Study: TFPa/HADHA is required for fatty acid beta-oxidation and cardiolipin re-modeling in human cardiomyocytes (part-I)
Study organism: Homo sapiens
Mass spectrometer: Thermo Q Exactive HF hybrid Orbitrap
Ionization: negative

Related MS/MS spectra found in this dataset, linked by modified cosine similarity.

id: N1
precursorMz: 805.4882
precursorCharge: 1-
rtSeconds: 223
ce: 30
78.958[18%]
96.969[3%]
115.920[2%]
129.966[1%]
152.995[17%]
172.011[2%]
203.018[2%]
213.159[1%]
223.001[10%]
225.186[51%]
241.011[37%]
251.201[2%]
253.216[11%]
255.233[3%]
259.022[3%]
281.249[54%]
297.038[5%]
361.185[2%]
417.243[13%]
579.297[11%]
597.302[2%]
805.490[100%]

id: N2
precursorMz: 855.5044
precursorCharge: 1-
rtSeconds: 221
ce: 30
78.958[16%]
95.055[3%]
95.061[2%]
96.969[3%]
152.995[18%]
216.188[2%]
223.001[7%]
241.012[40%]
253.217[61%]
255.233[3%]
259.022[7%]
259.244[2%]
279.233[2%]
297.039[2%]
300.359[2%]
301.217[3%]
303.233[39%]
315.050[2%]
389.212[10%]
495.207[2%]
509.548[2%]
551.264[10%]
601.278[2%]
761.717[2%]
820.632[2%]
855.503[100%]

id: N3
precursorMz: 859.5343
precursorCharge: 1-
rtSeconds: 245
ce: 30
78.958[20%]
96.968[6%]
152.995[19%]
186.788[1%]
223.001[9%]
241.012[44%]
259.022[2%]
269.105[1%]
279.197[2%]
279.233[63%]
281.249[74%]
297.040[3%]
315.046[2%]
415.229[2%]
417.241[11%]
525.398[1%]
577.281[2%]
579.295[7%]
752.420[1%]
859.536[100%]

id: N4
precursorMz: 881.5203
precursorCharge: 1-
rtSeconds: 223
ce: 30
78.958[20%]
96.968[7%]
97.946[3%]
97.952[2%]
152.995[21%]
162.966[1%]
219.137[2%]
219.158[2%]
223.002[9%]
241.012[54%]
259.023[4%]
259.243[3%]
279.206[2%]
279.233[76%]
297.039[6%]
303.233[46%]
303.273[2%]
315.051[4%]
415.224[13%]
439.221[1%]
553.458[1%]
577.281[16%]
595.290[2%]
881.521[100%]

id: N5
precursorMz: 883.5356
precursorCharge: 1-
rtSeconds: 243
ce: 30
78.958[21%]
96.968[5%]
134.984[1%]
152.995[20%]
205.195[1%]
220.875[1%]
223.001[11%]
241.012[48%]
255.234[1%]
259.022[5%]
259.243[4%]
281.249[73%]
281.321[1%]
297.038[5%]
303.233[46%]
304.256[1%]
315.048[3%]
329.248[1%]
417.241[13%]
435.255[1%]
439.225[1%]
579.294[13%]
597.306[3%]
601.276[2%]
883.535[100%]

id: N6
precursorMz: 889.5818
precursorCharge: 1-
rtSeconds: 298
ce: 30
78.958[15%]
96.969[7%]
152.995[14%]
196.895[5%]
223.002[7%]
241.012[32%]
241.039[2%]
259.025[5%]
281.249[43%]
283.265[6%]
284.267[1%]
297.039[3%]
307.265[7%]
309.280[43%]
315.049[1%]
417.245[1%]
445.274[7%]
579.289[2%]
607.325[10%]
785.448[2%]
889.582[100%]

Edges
N4 to N5: +2.015, +H2
N3 to N5: +24.001, +C2
N2 to N5: +28.031, +C2H4
N1 to N5: +78.047, +C6H6
N5 to N6: +6.046, +H6

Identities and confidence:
N4: Fragments are those of a phosphatidylinositol. Mass fits PI 18:2_20:4, C47H79O13P, as [M-H]-.
N5: Peaks explained: 579.294 C27H48O11P-, 417.241 C21H38O6P-, 303.233 C20H31O2-, 281.249 C18H33O2-, 241.012 C6H10O8P-, 152.995 C3H6O5P-. phosphatidylinositol; PI 18:1_20:4; C47H81O13P; [M-H]-.
N3: Main product ions: 281.249 C18H33O2-, 279.233 C18H31O2-, 241.012 C6H10O8P-. phosphatidylinositol; PI 18:1_18:2; C45H81O13P; [M-H]-. Chain lengths come from the fragments; sn-positions and double-bond positions are open.
N2: phosphatidylinositol; PI 16:1_20:4; C45H77O13P; [M-H]-.
N1: PI 14:1_18:1, C41H75O13P, [M-H]-; phosphatidylinositol by its class-specific fragments. Chain lengths come from the fragments; sn-positions and double-bond positions are open.
N6: PI 18:1_20:1, C47H87O13P, [M-H]-; phosphatidylinositol by its class-specific fragments.
